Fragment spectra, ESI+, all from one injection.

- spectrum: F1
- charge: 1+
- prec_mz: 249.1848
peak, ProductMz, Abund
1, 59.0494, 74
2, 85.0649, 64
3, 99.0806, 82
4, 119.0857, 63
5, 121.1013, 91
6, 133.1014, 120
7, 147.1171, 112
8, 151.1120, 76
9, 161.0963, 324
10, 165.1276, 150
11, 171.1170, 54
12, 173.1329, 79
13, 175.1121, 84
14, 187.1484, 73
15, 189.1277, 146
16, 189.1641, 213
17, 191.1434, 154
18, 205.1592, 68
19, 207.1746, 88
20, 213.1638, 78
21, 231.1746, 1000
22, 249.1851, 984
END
Likely formula C16H24O2 ([M+H]+, ion C16H25O2+). It comes off at 0.8 min.
Annotated peaks: 59.0494: C3H7O+; 85.0649: C5H9O+; 99.0806: C6H11O+; 119.0857: C9H11+; 121.1013: C9H13+; 133.1014: C10H13+; 147.1171: C11H15+; 151.1120: C10H15O+ (C6H10O lost); 161.0963: C11H13O+ (C5H12O lost); 165.1276: C11H17O+ (C5H8O lost); 171.1170: C13H15+ (C3H10O2 lost); 173.1329: C13H17+ (C3H8O2 lost); 175.1121: C12H15O+ (C4H10O lost); 187.1484: C14H19+ (C2H6O2 lost); 189.1277: C13H17O+ (C3H8O lost); 189.1641: C14H21+ (C2H4O2 lost); 191.1434: C13H19O+ (C3H6O lost); 205.1592: C14H21O+ (C2H4O lost); 207.1746: C14H23O+ (C2H2O lost); 213.1638: C16H21+ (2 H2O lost); 231.1746: C16H23O+ (H2O lost); 249.1851: C16H25O2+ (precursor)

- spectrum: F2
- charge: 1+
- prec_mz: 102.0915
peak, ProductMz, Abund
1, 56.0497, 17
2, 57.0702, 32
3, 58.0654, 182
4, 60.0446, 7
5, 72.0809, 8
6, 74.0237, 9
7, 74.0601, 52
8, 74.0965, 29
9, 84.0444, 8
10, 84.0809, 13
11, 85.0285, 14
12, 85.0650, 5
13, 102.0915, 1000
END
Composition C5H12NO+; not identified further. It comes off at 0.3 min.
Annotated peaks: 56.0497: C3H6N+ (C2H6O lost); 57.0702: C4H9+ (CH3NO lost); 58.0654: C3H8N+ (C2H4O lost); 60.0446: C2H6NO+ (C3H6 lost); 72.0809: C4H10N+ (CH2O lost); 74.0601: C3H8NO+ (C2H4 lost); 74.0965: C4H12N+ (CO lost); 84.0809: C5H10N+ (H2O lost); 102.0915: C5H12NO+ (precursor)

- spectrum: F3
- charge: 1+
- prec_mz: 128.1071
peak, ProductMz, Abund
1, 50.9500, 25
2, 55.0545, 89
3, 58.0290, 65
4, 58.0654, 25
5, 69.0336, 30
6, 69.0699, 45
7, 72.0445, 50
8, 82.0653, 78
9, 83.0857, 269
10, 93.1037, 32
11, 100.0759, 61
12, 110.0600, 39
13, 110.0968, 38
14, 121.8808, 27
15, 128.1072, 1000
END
Composition C7H14NO+; not identified further. It comes off at 0.7 min.
Annotated peaks: 55.0545: C4H7+ (C3H7NO lost); 58.0290: C2H4NO+ (C5H10 lost); 58.0654: C3H8N+ (C4H6O lost); 69.0336: C4H5O+ (C3H9N lost); 69.0699: C5H9+ (C2H5NO lost); 72.0445: C3H6NO+ (C4H8 lost); 82.0653: C5H8N+ (C2H6O lost); 83.0857: C6H11+ (CH3NO lost); 100.0759: C5H10NO+ (C2H4 lost); 110.0968: C7H12N+ (H2O lost); 128.1072: C7H14NO+ (precursor)

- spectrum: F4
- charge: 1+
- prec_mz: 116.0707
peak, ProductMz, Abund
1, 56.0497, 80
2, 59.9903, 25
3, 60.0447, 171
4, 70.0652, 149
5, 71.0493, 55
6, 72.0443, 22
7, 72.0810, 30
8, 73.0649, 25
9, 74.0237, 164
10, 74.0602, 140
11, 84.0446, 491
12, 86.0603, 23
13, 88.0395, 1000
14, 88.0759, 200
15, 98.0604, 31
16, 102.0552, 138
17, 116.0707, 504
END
Composition C5H10NO2+; not identified further. It comes off at 1.9 min.
Annotated peaks: 56.0497: C3H6N+ (C2H4O2 lost); 60.0447: C2H6NO+ (C3H4O lost); 70.0652: C4H8N+ (CH2O2 lost); 71.0493: C4H7O+ (CH3NO lost); 74.0237: C2H4NO2+ (C3H6 lost); 74.0602: C3H8NO+ (C2H2O lost); 84.0446: C4H6NO+ (CH4O lost); 88.0395: C3H6NO2+ (C2H4 lost); 88.0759: C4H10NO+ (CO lost); 102.0552: C4H8NO2+ (CH2 lost); 116.0707: C5H10NO2+ (precursor)

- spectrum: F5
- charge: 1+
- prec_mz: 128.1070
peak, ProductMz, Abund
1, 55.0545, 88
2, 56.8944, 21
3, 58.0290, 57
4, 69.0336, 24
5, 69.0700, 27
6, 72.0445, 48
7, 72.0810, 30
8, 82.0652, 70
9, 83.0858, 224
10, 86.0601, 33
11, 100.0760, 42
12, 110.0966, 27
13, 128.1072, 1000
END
Composition C7H14NO+; not identified further. It comes off at 1.3 min.
Annotated peaks: 55.0545: C4H7+ (C3H7NO lost); 58.0290: C2H4NO+ (C5H10 lost); 69.0336: C4H5O+ (C3H9N lost); 69.0700: C5H9+ (C2H5NO lost); 72.0445: C3H6NO+ (C4H8 lost); 72.0810: C4H10N+ (C3H4O lost); 82.0652: C5H8N+ (C2H6O lost); 83.0858: C6H11+ (CH3NO lost); 86.0601: C4H8NO+ (C3H6 lost); 100.0760: C5H10NO+ (C2H4 lost); 110.0966: C7H12N+ (H2O lost); 128.1072: C7H14NO+ (precursor)

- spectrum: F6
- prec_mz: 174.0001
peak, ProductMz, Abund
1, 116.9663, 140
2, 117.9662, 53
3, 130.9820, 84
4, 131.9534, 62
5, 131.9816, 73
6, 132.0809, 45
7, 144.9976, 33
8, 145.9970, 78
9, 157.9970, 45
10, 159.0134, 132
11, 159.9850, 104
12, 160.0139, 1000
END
No confident match or formula. It comes off at 0.2 min.

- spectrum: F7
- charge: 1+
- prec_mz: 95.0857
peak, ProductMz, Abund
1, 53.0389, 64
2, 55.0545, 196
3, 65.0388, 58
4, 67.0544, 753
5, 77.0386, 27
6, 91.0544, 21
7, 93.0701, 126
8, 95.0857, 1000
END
Composition C7H11+; not identified further. It comes off at 1.4 min.
Annotated peaks: 53.0389: C4H5+ (C3H6 lost); 55.0545: C4H7+ (C3H4 lost); 65.0388: C5H5+ (C2H6 lost); 67.0544: C5H7+ (C2H4 lost); 95.0857: C7H11+ (precursor)

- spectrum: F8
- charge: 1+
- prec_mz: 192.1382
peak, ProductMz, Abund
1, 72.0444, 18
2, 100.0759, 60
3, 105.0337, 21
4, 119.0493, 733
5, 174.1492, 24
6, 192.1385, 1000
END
Composition C12H18NO+; not identified further. Likely class: Benzene and substituted derivatives. It comes off at 0.4 min.
Annotated peaks: 100.0759: C5H10NO+ (C7H8 lost); 119.0493: C8H7O+ (C4H11N lost); 192.1385: C12H18NO+ (precursor)

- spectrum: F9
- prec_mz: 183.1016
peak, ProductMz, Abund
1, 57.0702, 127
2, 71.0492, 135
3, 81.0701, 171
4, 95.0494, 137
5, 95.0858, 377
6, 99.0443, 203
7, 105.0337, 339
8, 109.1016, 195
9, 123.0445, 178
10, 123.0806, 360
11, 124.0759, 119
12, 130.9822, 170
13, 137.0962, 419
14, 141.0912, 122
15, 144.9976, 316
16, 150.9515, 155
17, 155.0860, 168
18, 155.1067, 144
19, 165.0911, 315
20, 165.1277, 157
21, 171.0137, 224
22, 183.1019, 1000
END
Not annotated. It comes off at 1.1 min.

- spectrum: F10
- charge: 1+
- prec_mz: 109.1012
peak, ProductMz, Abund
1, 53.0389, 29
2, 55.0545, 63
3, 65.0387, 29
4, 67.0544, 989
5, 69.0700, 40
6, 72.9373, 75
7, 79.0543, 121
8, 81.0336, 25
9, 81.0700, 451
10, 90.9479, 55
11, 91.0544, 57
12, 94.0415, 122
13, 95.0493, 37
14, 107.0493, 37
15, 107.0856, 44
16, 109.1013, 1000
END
Composition C8H13+; not identified further. It comes off at 0.2 min.
Annotated peaks: 55.0545: C4H7+ (C4H6 lost); 67.0544: C5H7+ (C3H6 lost); 69.0700: C5H9+ (C3H4 lost); 79.0543: C6H7+ (C2H6 lost); 81.0700: C6H9+ (C2H4 lost); 109.1013: C8H13+ (precursor)

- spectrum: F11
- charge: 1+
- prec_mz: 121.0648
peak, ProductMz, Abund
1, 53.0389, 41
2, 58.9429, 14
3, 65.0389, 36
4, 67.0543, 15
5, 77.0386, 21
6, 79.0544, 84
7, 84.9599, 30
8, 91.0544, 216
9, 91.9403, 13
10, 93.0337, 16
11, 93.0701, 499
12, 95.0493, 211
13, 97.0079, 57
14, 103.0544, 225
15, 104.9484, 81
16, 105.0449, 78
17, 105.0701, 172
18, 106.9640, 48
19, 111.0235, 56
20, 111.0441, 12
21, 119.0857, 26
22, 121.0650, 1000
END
Composition C8H9O+; not identified further. It comes off at 0.2 min.
Annotated peaks: 53.0389: C4H5+ (C4H4O lost); 65.0389: C5H5+ (C3H4O lost); 77.0386: C6H5+ (C2H4O lost); 79.0544: C6H7+ (C2H2O lost); 91.0544: C7H7+ (CH2O lost); 93.0701: C7H9+ (CO lost); 95.0493: C6H7O+ (C2H2 lost); 103.0544: C8H7+ (H2O lost); 121.0650: C8H9O+ (precursor)

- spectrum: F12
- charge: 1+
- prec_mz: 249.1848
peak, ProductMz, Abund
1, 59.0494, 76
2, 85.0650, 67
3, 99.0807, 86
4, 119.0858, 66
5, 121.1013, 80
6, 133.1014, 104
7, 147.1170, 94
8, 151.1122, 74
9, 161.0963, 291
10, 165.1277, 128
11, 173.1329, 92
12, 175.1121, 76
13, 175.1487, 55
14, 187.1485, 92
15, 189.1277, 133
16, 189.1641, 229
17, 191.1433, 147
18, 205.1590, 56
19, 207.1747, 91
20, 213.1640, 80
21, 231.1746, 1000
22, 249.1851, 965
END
Likely formula C16H24O2 ([M+H]+, ion C16H25O2+). It comes off at 0.5 min.
Annotated peaks: 59.0494: C3H7O+; 85.0650: C5H9O+; 99.0807: C6H11O+; 119.0858: C9H11+; 121.1013: C9H13+; 133.1014: C10H13+; 147.1170: C11H15+; 151.1122: C10H15O+ (C6H10O lost); 161.0963: C11H13O+ (C5H12O lost); 165.1277: C11H17O+ (C5H8O lost); 173.1329: C13H17+ (C3H8O2 lost); 175.1121: C12H15O+ (C4H10O lost); 175.1487: C13H19+ (C3H6O2 lost); 187.1485: C14H19+ (C2H6O2 lost); 189.1277: C13H17O+ (C3H8O lost); 189.1641: C14H21+ (C2H4O2 lost); 191.1433: C13H19O+ (C3H6O lost); 205.1590: C14H21O+ (C2H4O lost); 207.1747: C14H23O+ (C2H2O lost); 213.1640: C16H21+ (2 H2O lost); 231.1746: C16H23O+ (H2O lost); 249.1851: C16H25O2+ (precursor)

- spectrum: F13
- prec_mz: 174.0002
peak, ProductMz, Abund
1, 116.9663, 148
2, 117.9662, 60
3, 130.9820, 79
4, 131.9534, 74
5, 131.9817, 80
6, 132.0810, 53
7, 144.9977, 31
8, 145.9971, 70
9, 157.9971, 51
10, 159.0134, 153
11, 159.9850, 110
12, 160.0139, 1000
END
Unassigned. It comes off at 1.5 min.

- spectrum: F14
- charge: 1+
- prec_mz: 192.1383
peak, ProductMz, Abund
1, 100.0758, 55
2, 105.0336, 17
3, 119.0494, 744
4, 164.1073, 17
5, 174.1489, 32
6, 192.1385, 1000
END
Composition C12H18NO+; not identified further. Likely class: Benzene and substituted derivatives. It comes off at 1.1 min.
Annotated peaks: 100.0758: C5H10NO+ (C7H8 lost); 119.0494: C8H7O+ (C4H11N lost); 192.1385: C12H18NO+ (precursor)

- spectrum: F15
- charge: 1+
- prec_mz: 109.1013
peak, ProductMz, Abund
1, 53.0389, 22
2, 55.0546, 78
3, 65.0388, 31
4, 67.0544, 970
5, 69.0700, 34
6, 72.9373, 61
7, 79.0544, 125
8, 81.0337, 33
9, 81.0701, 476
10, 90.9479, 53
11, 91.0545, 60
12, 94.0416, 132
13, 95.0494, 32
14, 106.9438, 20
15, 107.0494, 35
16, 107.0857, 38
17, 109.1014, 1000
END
Composition C8H13+; not identified further. It comes off at 1.1 min.
Annotated peaks: 55.0546: C4H7+ (C4H6 lost); 67.0544: C5H7+ (C3H6 lost); 79.0544: C6H7+ (C2H6 lost); 81.0701: C6H9+ (C2H4 lost); 109.1014: C8H13+ (precursor)

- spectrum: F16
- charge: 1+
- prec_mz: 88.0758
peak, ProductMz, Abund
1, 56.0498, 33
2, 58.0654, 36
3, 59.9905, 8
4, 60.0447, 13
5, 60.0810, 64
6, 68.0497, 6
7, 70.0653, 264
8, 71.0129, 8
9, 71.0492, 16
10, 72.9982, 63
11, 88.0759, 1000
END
Likely formula C4H9NO ([M+H]+, ion C4H10NO+). It comes off at 0.7 min.
Annotated peaks: 56.0498: C3H6N+ (CH4O lost); 58.0654: C3H8N+ (CH2O lost); 60.0447: C2H6NO+ (C2H4 lost); 60.0810: C3H10N+ (CO lost); 70.0653: C4H8N+ (H2O lost); 71.0492: C4H7O+ (NH3 lost); 88.0759: C4H10NO+ (precursor)
Chance of each structure for C4H9NO [M+H]+: 2-(1-Aziridinyl)ethanol, OCCN1CC1 0.16; butanal oxime, CCCC=NO 0.03; N-propylformamide, CCCNC=O 0.03; other 0.78

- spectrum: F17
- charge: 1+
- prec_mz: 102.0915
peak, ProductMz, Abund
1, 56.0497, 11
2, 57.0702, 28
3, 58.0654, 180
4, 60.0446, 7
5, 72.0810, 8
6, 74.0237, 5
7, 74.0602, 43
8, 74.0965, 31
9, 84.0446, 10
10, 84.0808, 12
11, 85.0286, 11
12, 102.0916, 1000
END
Composition C5H12NO+; not identified further. It comes off at 0.7 min.
Annotated peaks: 56.0497: C3H6N+ (C2H6O lost); 57.0702: C4H9+ (CH3NO lost); 58.0654: C3H8N+ (C2H4O lost); 72.0810: C4H10N+ (CH2O lost); 74.0602: C3H8NO+ (C2H4 lost); 74.0965: C4H12N+ (CO lost); 84.0808: C5H10N+ (H2O lost); 102.0916: C5H12NO+ (precursor)

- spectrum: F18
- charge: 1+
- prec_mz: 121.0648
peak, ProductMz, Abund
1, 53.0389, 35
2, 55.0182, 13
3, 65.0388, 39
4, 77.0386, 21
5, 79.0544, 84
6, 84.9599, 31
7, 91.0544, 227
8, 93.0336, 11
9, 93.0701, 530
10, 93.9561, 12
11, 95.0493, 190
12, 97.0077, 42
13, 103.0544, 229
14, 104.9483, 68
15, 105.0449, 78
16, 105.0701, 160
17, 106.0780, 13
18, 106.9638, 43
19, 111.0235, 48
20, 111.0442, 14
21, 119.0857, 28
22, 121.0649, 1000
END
Composition C8H9O+; not identified further. It comes off at 0.6 min.
Annotated peaks: 53.0389: C4H5+ (C4H4O lost); 65.0388: C5H5+ (C3H4O lost); 79.0544: C6H7+ (C2H2O lost); 91.0544: C7H7+ (CH2O lost); 93.0701: C7H9+ (CO lost); 95.0493: C6H7O+ (C2H2 lost); 103.0544: C8H7+ (H2O lost); 121.0649: C8H9O+ (precursor)

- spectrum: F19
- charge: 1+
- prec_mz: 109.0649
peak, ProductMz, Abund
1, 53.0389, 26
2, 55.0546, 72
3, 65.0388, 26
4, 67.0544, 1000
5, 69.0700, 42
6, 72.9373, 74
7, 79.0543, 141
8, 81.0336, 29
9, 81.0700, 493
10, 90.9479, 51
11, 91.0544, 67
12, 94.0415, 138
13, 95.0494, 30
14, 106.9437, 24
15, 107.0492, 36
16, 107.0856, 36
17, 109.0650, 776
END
Composition C7H9O+; not identified further. It comes off at 1.1 min.
Annotated peaks: 55.0546: C4H7+ (C3H2O lost); 67.0544: C5H7+ (C2H2O lost); 79.0543: C6H7+ (CH2O lost); 81.0700: C6H9+ (CO lost); 91.0544: C7H7+ (H2O lost); 94.0415: C6H6O+•; 109.0650: C7H9O+ (precursor)

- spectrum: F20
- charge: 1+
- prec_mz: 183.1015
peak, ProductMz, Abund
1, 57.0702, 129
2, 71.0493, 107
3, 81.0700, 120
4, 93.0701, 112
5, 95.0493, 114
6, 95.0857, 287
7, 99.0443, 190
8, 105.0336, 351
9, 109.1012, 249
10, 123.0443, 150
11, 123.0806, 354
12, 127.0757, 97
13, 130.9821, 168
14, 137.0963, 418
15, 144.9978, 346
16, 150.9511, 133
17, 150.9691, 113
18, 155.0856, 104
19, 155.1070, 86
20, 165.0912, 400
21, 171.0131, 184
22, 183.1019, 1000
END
Likely formula C10H14O3 ([M+H]+, ion C10H15O3+). It comes off at 0.5 min.
Annotated peaks: 57.0702: C4H9+; 71.0493: C4H7O+; 81.0700: C6H9+; 93.0701: C7H9+ (C3H6O3 lost); 95.0493: C6H7O+ (C4H8O2 lost); 95.0857: C7H11+ (C3H4O3 lost); 99.0443: C5H7O2+ (C5H8O lost); 105.0336: C7H5O+ (C3H10O2 lost); 109.1012: C8H13+ (C2H2O3 lost); 123.0443: C7H7O2+ (C3H8O lost); 123.0806: C8H11O+ (C2H4O2 lost); 127.0757: C7H11O2+ (C3H4O lost); 137.0963: C9H13O+ (CH2O2 lost); 155.1070: C9H15O2+ (CO lost); 165.0912: C10H13O2+ (H2O lost); 183.1019: C10H15O3+ (precursor)

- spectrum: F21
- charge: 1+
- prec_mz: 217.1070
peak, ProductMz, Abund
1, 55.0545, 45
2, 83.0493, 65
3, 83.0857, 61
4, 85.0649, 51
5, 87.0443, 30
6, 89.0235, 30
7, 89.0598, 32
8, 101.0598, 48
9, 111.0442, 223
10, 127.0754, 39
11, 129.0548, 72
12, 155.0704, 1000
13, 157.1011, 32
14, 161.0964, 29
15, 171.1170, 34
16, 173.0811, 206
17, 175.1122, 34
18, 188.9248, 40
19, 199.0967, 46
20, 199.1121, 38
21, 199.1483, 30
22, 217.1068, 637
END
Composition C10H17O5+; not identified further. It comes off at 0.8 min.
Annotated peaks: 55.0545: C4H7+; 83.0493: C5H7O+; 83.0857: C6H11+; 85.0649: C5H9O+; 101.0598: C5H9O2+; 111.0442: C6H7O2+; 129.0548: C6H9O3+ (C4H8O2 lost); 155.0704: C8H11O3+ (C2H6O2 lost); 173.0811: C8H13O4+ (C2H4O lost); 199.0967: C10H15O4+ (H2O lost); 217.1068: C10H17O5+ (precursor)

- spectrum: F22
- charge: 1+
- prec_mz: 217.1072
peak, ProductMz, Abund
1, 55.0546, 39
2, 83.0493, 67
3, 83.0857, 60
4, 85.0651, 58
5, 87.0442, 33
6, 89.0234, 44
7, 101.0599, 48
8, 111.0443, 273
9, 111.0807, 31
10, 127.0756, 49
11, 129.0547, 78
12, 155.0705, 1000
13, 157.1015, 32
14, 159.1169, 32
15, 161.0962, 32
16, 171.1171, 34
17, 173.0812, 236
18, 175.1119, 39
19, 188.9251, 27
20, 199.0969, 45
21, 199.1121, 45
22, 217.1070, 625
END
Composition C10H17O5+; not identified further. It comes off at 1.4 min.
Annotated peaks: 83.0493: C5H7O+; 83.0857: C6H11+; 85.0651: C5H9O+; 89.0234: C3H5O3+; 101.0599: C5H9O2+; 111.0443: C6H7O2+; 127.0756: C7H11O2+ (C3H6O3 lost); 129.0547: C6H9O3+ (C4H8O2 lost); 155.0705: C8H11O3+ (C2H6O2 lost); 173.0812: C8H13O4+ (C2H4O lost); 199.0969: C10H15O4+ (H2O lost); 217.1070: C10H17O5+ (precursor)

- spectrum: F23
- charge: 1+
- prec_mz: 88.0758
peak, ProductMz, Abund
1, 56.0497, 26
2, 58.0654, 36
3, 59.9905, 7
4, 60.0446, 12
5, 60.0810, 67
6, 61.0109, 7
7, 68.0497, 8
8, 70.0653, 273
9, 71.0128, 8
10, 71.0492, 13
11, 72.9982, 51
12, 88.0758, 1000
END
Likely formula C4H9NO ([M+H]+, ion C4H10NO+). It comes off at 0.2 min.
Annotated peaks: 56.0497: C3H6N+ (CH4O lost); 58.0654: C3H8N+ (CH2O lost); 60.0446: C2H6NO+ (C2H4 lost); 60.0810: C3H10N+ (CO lost); 70.0653: C4H8N+ (H2O lost); 71.0492: C4H7O+ (NH3 lost); 88.0758: C4H10NO+ (precursor)
Chance of each structure for C4H9NO [M+H]+: 2-(1-Aziridinyl)ethanol, OCCN1CC1 0.16; butanal oxime, CCCC=NO 0.03; N-propylformamide, CCCNC=O 0.03; other 0.78

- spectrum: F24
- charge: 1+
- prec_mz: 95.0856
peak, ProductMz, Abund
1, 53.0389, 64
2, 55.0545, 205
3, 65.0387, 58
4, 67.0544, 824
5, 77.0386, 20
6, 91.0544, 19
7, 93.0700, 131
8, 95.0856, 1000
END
Composition C7H11+; not identified further. It comes off at 0.4 min.
Annotated peaks: 53.0389: C4H5+ (C3H6 lost); 55.0545: C4H7+ (C3H4 lost); 65.0387: C5H5+ (C2H6 lost); 67.0544: C5H7+ (C2H4 lost); 95.0856: C7H11+ (precursor)

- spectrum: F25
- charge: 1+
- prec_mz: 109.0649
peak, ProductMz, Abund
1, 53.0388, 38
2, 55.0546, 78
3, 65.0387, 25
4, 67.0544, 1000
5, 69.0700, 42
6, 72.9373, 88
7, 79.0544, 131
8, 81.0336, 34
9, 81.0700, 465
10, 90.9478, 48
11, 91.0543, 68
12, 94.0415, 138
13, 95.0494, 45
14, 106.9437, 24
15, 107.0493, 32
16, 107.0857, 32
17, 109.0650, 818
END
Composition C7H9O+; not identified further. It comes off at 0.4 min.
Annotated peaks: 55.0546: C4H7+ (C3H2O lost); 67.0544: C5H7+ (C2H2O lost); 79.0544: C6H7+ (CH2O lost); 81.0700: C6H9+ (CO lost); 91.0543: C7H7+ (H2O lost); 94.0415: C6H6O+•; 95.0494: C6H7O+ (CH2 lost); 109.0650: C7H9O+ (precursor)

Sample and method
Instrument: Q Exactive HF
Preparation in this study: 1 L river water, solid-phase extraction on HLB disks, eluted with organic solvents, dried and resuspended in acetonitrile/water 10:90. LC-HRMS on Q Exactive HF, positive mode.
Method: LC-HRMS Q Exactive HF, positive mode
Material: river surface water
Extract: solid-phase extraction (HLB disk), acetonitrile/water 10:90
Setting: river, Luxembourg monitoring
Dataset: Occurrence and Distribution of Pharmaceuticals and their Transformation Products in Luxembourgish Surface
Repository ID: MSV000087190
